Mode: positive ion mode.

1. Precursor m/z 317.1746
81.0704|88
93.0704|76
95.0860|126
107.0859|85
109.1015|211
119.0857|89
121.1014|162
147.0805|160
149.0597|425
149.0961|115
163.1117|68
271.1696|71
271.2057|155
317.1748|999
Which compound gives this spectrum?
Likely formula C19H24O4 ([M+H]+, ion C19H25O4+). Elutes at 507 s.
Peak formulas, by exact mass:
317.1748: C19H25O4+ precursor
271.1696: C18H23O2+ loss of CH2O2
163.1117: C11H15O+ loss of C8H10O3
149.0961: C10H13O+ loss of C9H12O3
149.0597: C9H9O2+ loss of C10H16O2
147.0805: C10H11O+ loss of C9H14O3
119.0857: C9H11+ loss of C10H14O4
109.1015: C8H13+
107.0859: C8H11+
95.0860: C7H11+
93.0704: C7H9+
81.0704: C6H9+

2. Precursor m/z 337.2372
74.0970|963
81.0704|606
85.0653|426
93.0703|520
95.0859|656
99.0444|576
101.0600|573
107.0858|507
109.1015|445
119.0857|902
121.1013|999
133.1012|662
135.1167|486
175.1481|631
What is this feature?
Likely formula C20H32O4 ([M+H]+, ion C20H33O4+). Elutes at 508 s.
Peak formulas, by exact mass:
175.1481: C13H19+ loss of C7H14O4
135.1167: C10H15+
119.0857: C9H11+
109.1015: C8H13+
107.0858: C8H11+
101.0600: C5H9O2+
99.0444: C5H7O2+
95.0859: C7H11+
93.0703: C7H9+
85.0653: C5H9O+
81.0704: C6H9+

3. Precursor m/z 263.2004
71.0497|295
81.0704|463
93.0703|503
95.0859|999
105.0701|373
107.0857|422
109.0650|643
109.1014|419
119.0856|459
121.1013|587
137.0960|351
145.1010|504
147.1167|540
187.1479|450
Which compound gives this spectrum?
Likely formula C17H26O2 ([M+H]+, ion C17H27O2+). Elutes at 509 s.
Peak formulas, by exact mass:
187.1479: C14H19+ loss of C3H8O2
137.0960: C9H13O+ loss of C8H14O
119.0856: C9H11+ loss of C8H16O2
109.1014: C8H13+ loss of C9H14O2
109.0650: C7H9O+ loss of C10H18O
107.0857: C8H11+ loss of C9H16O2
105.0701: C8H9+ loss of C9H18O2
95.0859: C7H11+ loss of C10H16O2
93.0703: C7H9+ loss of C10H18O2
81.0704: C6H9+ loss of C11H18O2
71.0497: C4H7O+ loss of C13H20O

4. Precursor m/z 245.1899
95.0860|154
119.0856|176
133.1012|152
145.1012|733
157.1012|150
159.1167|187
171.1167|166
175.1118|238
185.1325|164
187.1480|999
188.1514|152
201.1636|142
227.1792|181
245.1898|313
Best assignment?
The ion is C17H25O+. Elutes at 510 s.
Peak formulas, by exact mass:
245.1898: C17H25O+ precursor
227.1792: C17H23+ loss of H2O
201.1636: C15H21+ loss of C2H4O
187.1480: C14H19+ loss of C3H6O
185.1325: C14H17+ loss of C3H8O
175.1118: C12H15O+ loss of C5H10
171.1167: C13H15+ loss of C4H10O
157.1012: C12H13+ loss of C5H12O
119.0856: C9H11+ loss of C8H14O
95.0860: C7H11+ loss of C10H14O

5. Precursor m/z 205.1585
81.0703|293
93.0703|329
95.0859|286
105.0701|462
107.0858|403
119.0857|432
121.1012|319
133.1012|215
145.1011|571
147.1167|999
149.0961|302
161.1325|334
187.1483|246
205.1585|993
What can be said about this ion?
The ion is C14H21O+. Elutes at 511 s.
Peak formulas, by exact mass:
205.1585: C14H21O+ precursor
187.1483: C14H19+ loss of H2O
161.1325: C12H17+ loss of C2H4O
149.0961: C10H13O+ loss of C4H8
119.0857: C9H11+ loss of C5H10O
107.0858: C8H11+ loss of C6H10O
105.0701: C8H9+ loss of C6H12O
95.0859: C7H11+ loss of C7H10O
93.0703: C7H9+ loss of C7H12O
81.0703: C6H9+ loss of C8H12O

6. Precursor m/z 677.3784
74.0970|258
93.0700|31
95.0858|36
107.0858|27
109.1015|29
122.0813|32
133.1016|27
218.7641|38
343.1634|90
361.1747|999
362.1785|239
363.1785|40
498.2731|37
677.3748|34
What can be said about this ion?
Unassigned. Elutes at 512 s.

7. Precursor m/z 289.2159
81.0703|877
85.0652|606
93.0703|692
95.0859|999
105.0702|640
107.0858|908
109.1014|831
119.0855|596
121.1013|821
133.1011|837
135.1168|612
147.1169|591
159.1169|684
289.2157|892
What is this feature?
The ion is C19H29O2+. Elutes at 513 s.
Peak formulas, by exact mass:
289.2157: C19H29O2+ precursor
135.1168: C10H15+ loss of C9H14O2
119.0855: C9H11+ loss of C10H18O2
109.1014: C8H13+ loss of C11H16O2
107.0858: C8H11+ loss of C11H18O2
105.0702: C8H9+ loss of C11H20O2
95.0859: C7H11+ loss of C12H18O2
93.0703: C7H9+ loss of C12H20O2
85.0652: C5H9O+
81.0703: C6H9+

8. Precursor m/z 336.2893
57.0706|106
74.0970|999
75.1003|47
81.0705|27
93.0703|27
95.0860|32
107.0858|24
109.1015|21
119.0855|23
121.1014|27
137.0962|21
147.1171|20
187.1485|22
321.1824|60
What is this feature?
The ion is C21H38NO2+. Elutes at 514 s.
Peak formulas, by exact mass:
57.0706: C4H9+

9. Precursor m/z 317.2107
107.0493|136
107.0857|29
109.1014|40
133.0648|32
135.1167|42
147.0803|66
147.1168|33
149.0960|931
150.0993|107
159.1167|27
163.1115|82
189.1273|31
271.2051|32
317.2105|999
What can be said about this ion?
The ion is C20H29O3+. Class: Prenol lipids. Elutes at 515 s.
Peak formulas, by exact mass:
317.2105: C20H29O3+ precursor
163.1115: C11H15O+ loss of C9H14O2
149.0960: C10H13O+ loss of C10H16O2
147.0803: C10H11O+ loss of C10H18O2
135.1167: C10H15+ loss of C10H14O3
109.1014: C8H13+
107.0493: C7H7O+

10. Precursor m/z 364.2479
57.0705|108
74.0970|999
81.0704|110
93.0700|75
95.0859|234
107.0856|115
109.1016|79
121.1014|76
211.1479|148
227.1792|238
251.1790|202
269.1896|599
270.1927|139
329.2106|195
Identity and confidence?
The ion is C21H34NO4+. Elutes at 515 s.
Peak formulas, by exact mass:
329.2106: C21H29O3+ loss of H2O + NH3
269.1896: C19H25O+ loss of C2H9NO3
251.1790: C19H23+ loss of C2H11NO4
227.1792: C17H23+ loss of C4H11NO4
109.1016: C8H13+
107.0856: C8H11+
95.0859: C7H11+
93.0700: C7H9+
81.0704: C6H9+
57.0705: C4H9+

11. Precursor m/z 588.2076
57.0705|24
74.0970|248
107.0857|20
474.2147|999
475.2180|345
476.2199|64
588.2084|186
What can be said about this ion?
No annotation. Elutes at 516 s.

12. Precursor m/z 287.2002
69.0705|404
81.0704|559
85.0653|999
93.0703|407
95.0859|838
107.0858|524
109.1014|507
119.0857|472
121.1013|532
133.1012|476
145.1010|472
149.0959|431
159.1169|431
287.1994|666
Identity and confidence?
The ion is C19H27O2+. Elutes at 516 s.
Peak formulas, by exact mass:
287.1994: C19H27O2+ precursor
149.0959: C10H13O+ loss of C9H14O
119.0857: C9H11+ loss of C10H16O2
109.1014: C8H13+ loss of C11H14O2
107.0858: C8H11+ loss of C11H16O2
95.0859: C7H11+ loss of C12H16O2
93.0703: C7H9+ loss of C12H18O2
85.0653: C5H9O+
81.0704: C6H9+
69.0705: C5H9+

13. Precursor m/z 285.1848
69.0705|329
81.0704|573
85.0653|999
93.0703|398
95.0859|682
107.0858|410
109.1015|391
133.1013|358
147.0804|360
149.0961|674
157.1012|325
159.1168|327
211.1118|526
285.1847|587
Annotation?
The ion is C19H25O2+. Elutes at 517 s.
Peak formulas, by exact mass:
285.1847: C19H25O2+ precursor
211.1118: C15H15O+ loss of C4H10O
157.1012: C12H13+ loss of C7H12O2
149.0961: C10H13O+ loss of C9H12O
147.0804: C10H11O+ loss of C9H14O
109.1015: C8H13+ loss of C11H12O2
107.0858: C8H11+ loss of C11H14O2
95.0859: C7H11+ loss of C12H14O2
93.0703: C7H9+ loss of C12H16O2
85.0653: C5H9O+
81.0704: C6H9+
69.0705: C5H9+

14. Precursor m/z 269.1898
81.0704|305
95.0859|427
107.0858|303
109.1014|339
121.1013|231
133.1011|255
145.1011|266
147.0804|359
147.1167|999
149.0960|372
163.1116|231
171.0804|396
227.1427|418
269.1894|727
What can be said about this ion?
The ion is C19H25O+. Elutes at 518 s.
Peak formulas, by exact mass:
269.1894: C19H25O+ precursor
227.1427: C16H19O+ loss of C3H6
171.0804: C12H11O+ loss of C7H14
163.1116: C11H15O+ loss of C8H10
149.0960: C10H13O+ loss of C9H12
147.0804: C10H11O+ loss of C9H14
109.1014: C8H13+ loss of C11H12O
107.0858: C8H11+ loss of C11H14O
95.0859: C7H11+ loss of C12H14O
81.0704: C6H9+ loss of C13H16O

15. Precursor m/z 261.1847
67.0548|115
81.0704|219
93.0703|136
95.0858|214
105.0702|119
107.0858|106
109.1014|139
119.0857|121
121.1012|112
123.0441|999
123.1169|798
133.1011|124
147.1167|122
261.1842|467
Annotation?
The ion is C17H25O2+. Elutes at 518 s.
Peak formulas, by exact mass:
261.1842: C17H25O2+ precursor
123.1169: C9H15+ loss of C8H10O2
123.0441: C7H7O2+ loss of C10H18
119.0857: C9H11+ loss of C8H14O2
109.1014: C8H13+ loss of C9H12O2
107.0858: C8H11+ loss of C9H14O2
105.0702: C8H9+ loss of C9H16O2
95.0858: C7H11+ loss of C10H14O2
93.0703: C7H9+ loss of C10H16O2
81.0704: C6H9+ loss of C11H16O2
67.0548: C5H7+ loss of C12H18O2

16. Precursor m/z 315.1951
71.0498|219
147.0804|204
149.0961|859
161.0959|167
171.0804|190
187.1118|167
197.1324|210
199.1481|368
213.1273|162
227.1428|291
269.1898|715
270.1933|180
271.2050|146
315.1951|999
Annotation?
The ion is C20H27O3+. Elutes at 519 s.
Peak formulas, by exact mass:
315.1951: C20H27O3+ precursor
269.1898: C19H25O+ loss of CH2O2
227.1428: C16H19O+ loss of C4H8O2
213.1273: C15H17O+ loss of C5H10O2
199.1481: C15H19+ loss of C5H8O3
197.1324: C15H17+ loss of C5H10O3
187.1118: C13H15O+ loss of C7H12O2
171.0804: C12H11O+ loss of C8H16O2
161.0959: C11H13O+ loss of C9H14O2
149.0961: C10H13O+ loss of C10H14O2
147.0804: C10H11O+ loss of C10H16O2
71.0498: C4H7O+

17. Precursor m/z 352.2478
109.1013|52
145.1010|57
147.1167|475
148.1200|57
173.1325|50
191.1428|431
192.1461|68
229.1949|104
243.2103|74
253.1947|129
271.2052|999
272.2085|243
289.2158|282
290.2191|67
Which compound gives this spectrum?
Likely formula C20H30O4 ([M+NH4]+, ion C20H34NO4+). Elutes at 519 s.
Peak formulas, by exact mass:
289.2158: C19H29O2+ loss of CH5NO2
271.2052: C19H27O+ loss of CH7NO3
253.1947: C19H25+ loss of CH9NO4
243.2103: C18H27+ loss of C2H7NO4
229.1949: C17H25+ loss of C3H9NO4
191.1428: C13H19O+ loss of C7H15NO3
173.1325: C13H17+ loss of C7H17NO4
109.1013: C8H13+

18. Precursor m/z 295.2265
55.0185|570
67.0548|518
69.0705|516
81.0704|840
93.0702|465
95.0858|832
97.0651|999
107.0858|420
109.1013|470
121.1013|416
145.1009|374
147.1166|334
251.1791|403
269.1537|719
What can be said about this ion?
The ion is C18H31O3+. Elutes at 521 s.
Peak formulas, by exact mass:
109.1013: C8H13+ loss of C10H18O3
107.0858: C8H11+ loss of C10H20O3
97.0651: C6H9O+ loss of C12H22O2
95.0858: C7H11+
93.0702: C7H9+
81.0704: C6H9+
69.0705: C5H9+
67.0548: C5H7+
55.0185: C3H3O+

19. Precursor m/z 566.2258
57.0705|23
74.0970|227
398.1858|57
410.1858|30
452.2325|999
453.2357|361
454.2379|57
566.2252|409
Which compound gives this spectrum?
No annotation. Elutes at 521 s.

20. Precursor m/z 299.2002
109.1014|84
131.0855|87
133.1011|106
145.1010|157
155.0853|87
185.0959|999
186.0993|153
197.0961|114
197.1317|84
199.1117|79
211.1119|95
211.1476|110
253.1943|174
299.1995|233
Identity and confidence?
The ion is C20H27O2+. Elutes at 522 s.
Peak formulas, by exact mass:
299.1995: C20H27O2+ precursor
211.1476: C16H19+ loss of C4H8O2
211.1119: C15H15O+ loss of C5H12O
199.1117: C14H15O+ loss of C6H12O
197.0961: C14H13O+ loss of C6H14O
185.0959: C13H13O+ loss of C7H14O
155.0853: C12H11+ loss of C8H16O2
109.1014: C8H13+ loss of C12H14O2

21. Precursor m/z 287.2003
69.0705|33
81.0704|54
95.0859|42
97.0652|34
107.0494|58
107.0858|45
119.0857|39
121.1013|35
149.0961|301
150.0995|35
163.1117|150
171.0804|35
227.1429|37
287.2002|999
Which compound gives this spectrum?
The ion is C19H27O2+. Elutes at 522 s.
Peak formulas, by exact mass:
287.2002: C19H27O2+ precursor
227.1429: C16H19O+ loss of C3H8O
171.0804: C12H11O+ loss of C7H16O
163.1117: C11H15O+ loss of C8H12O
149.0961: C10H13O+ loss of C9H14O
119.0857: C9H11+ loss of C10H16O2
107.0858: C8H11+ loss of C11H16O2
107.0494: C7H7O+ loss of C12H20O
97.0652: C6H9O+ loss of C13H18O
95.0859: C7H11+ loss of C12H16O2
81.0704: C6H9+
69.0705: C5H9+

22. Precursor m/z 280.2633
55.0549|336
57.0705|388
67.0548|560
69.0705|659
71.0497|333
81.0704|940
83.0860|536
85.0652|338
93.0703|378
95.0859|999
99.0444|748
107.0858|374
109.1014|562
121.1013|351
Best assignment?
The ion is C18H34NO+. Elutes at 523 s.
Peak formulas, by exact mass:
109.1014: C8H13+ loss of C10H21NO
107.0858: C8H11+ loss of C10H23NO
95.0859: C7H11+ loss of C11H23NO
93.0703: C7H9+ loss of C11H25NO
85.0652: C5H9O+ loss of C13H25N
83.0860: C6H11+ loss of C12H23NO
81.0704: C6H9+ loss of C12H25NO
71.0497: C4H7O+
69.0705: C5H9+
67.0548: C5H7+
57.0705: C4H9+
55.0549: C4H7+

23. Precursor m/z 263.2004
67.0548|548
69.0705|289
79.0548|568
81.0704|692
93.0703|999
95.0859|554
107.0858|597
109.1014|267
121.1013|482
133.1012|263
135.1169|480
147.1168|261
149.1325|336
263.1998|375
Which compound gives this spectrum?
The ion is C17H27O2+. Elutes at 524 s.
Peak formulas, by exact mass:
263.1998: C17H27O2+ precursor
149.1325: C11H17+ loss of C6H10O2
135.1169: C10H15+ loss of C7H12O2
109.1014: C8H13+ loss of C9H14O2
107.0858: C8H11+ loss of C9H16O2
95.0859: C7H11+ loss of C10H16O2
93.0703: C7H9+ loss of C10H18O2
81.0704: C6H9+ loss of C11H18O2
79.0548: C6H7+ loss of C11H20O2
69.0705: C5H9+ loss of C12H18O2
67.0548: C5H7+ loss of C12H20O2

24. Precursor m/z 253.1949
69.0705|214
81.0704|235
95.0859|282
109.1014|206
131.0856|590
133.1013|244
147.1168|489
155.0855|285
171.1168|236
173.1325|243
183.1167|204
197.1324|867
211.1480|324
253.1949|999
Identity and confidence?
The ion is C19H25+. Elutes at 524 s.
Peak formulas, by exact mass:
253.1949: C19H25+ precursor
211.1480: C16H19+ loss of C3H6
197.1324: C15H17+ loss of C4H8
183.1167: C14H15+ loss of C5H10
173.1325: C13H17+ loss of C6H8
171.1168: C13H15+ loss of C6H10
155.0855: C12H11+ loss of C7H14
109.1014: C8H13+ loss of C11H12
95.0859: C7H11+ loss of C12H14
81.0704: C6H9+ loss of C13H16
69.0705: C5H9+ loss of C14H16

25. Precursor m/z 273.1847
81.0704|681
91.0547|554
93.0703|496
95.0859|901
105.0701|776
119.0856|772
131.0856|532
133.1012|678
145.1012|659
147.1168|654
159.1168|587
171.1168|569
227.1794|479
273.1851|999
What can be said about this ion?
The ion is C18H25O2+. Elutes at 524 s.
Peak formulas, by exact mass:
273.1851: C18H25O2+ precursor
227.1794: C17H23+ loss of CH2O2
171.1168: C13H15+ loss of C5H10O2
119.0856: C9H11+ loss of C9H14O2
105.0701: C8H9+ loss of C10H16O2
95.0859: C7H11+ loss of C11H14O2
93.0703: C7H9+ loss of C11H16O2
91.0547: C7H7+ loss of C11H18O2
81.0704: C6H9+ loss of C12H16O2

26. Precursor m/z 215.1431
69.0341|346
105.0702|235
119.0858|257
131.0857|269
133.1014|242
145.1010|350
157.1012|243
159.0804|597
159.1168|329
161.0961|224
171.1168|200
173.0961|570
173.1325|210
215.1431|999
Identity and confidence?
The ion is C15H19O+. Elutes at 525 s.
Peak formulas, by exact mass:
215.1431: C15H19O+ precursor
173.1325: C13H17+ loss of C2H2O
173.0961: C12H13O+ loss of C3H6
171.1168: C13H15+ loss of C2H4O
161.0961: C11H13O+ loss of C4H6
159.0804: C11H11O+ loss of C4H8
157.1012: C12H13+ loss of C3H6O
119.0858: C9H11+ loss of C6H8O
105.0702: C8H9+ loss of C7H10O
69.0341: C4H5O+ loss of C11H14

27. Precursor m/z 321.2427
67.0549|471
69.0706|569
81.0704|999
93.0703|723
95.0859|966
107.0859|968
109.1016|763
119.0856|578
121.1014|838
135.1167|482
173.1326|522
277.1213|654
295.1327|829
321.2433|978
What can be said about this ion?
The ion is C20H33O3+. Elutes at 526 s.
Peak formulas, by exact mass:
321.2433: C20H33O3+ precursor
173.1326: C13H17+ loss of C7H16O3
135.1167: C10H15+ loss of C10H18O3
119.0856: C9H11+
109.1016: C8H13+
107.0859: C8H11+
95.0859: C7H11+
93.0703: C7H9+
81.0704: C6H9+
69.0706: C5H9+
67.0549: C5H7+

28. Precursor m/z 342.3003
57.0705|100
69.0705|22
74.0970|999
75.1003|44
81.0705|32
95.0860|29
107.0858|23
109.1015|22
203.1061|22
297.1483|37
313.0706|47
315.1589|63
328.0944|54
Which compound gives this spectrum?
The ion is C20H40NO3+. Elutes at 526 s.
Peak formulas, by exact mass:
74.0970: C4H12N+
57.0705: C4H9+

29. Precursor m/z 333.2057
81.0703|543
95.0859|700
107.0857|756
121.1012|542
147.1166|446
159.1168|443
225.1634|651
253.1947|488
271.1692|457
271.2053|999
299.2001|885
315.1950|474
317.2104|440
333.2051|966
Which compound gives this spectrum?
The ion is C20H29O4+. Elutes at 528 s.
Peak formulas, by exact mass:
333.2051: C20H29O4+ precursor
315.1950: C20H27O3+ loss of H2O
271.2053: C19H27O+ loss of CH2O3
271.1692: C18H23O2+ loss of C2H6O2
253.1947: C19H25+ loss of CH4O4
225.1634: C17H21+ loss of C3H8O4
107.0857: C8H11+
95.0859: C7H11+
81.0703: C6H9+

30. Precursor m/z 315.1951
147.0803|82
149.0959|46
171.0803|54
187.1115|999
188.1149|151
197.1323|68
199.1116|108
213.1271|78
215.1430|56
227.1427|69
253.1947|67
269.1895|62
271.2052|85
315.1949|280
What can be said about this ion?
Level 3: C20H26O3 | [M+H]+ | 1,4a-dimethyl-9-oxo-7-propan-2-yl-3,4,10,10a-tetrahydro-2H-phenanthrene-1-carboxylic acid or isomer | CC(C)c1ccc2c(c1)C(=O)CC1C(C)(C(=O)O)CCCC21C May be an in-source fragment of scan 29. Elutes at 528 s.
Peak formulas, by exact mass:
315.1949: C20H27O3+ precursor
271.2052: C19H27O+ loss of CO2
269.1895: C19H25O+ loss of CH2O2
227.1427: C16H19O+ loss of C4H8O2
213.1271: C15H17O+ loss of C5H10O2
199.1116: C14H15O+ loss of C6H12O2
197.1323: C15H17+ loss of C5H10O3
187.1115: C13H15O+ loss of C7H12O2
171.0803: C12H11O+ loss of C8H16O2
149.0959: C10H13O+ loss of C10H14O2
147.0803: C10H11O+ loss of C10H16O2

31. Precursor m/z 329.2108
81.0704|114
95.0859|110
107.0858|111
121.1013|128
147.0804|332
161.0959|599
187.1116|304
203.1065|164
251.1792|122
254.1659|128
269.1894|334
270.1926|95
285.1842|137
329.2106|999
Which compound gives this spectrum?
The ion is C21H29O3+. Elutes at 530 s.
Peak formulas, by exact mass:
329.2106: C21H29O3+ precursor
251.1792: C19H23+ loss of C2H6O3
203.1065: C13H15O2+ loss of C8H14O
187.1116: C13H15O+ loss of C8H14O2
161.0959: C11H13O+ loss of C10H16O2
147.0804: C10H11O+ loss of C11H18O2
107.0858: C8H11+
95.0859: C7H11+
81.0704: C6H9+

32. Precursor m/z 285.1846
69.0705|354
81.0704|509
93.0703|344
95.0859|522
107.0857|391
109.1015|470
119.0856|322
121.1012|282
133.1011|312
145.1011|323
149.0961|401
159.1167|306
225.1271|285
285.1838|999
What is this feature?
The ion is C19H25O2+. Elutes at 531 s.
Peak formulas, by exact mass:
285.1838: C19H25O2+ precursor
225.1271: C16H17O+ loss of C3H8O
149.0961: C10H13O+ loss of C9H12O
119.0856: C9H11+ loss of C10H14O2
109.1015: C8H13+ loss of C11H12O2
107.0857: C8H11+ loss of C11H14O2
95.0859: C7H11+ loss of C12H14O2
93.0703: C7H9+ loss of C12H16O2
81.0704: C6H9+
69.0705: C5H9+

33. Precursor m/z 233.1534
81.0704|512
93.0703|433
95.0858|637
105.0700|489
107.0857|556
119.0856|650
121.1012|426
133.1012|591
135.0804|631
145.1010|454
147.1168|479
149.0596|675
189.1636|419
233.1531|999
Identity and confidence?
Likely formula C15H20O2 ([M+H]+, ion C15H21O2+). Elutes at 532 s.
Structure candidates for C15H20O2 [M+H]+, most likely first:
C=C1C(=O)OC2CC3(C)CCCC(=C)C3CC12: 44%
something else: 56%
Peak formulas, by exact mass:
233.1531: C15H21O2+ precursor
189.1636: C14H21+ loss of CO2
149.0596: C9H9O2+ loss of C6H12
135.0804: C9H11O+ loss of C6H10O
119.0856: C9H11+ loss of C6H10O2
107.0857: C8H11+ loss of C7H10O2
105.0700: C8H9+ loss of C7H12O2
95.0858: C7H11+ loss of C8H10O2
93.0703: C7H9+ loss of C8H12O2
81.0704: C6H9+ loss of C9H12O2

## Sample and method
Source given for the study: environmental samples
Instrument: Q Exactive HF
Preparation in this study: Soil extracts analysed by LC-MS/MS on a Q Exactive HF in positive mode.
Material: forest soil
Method: positive mode LC-MS/MS, Q Exactive HF
Setting: forest
Project: Tuebingen Forest Soil Meta-Metabolome
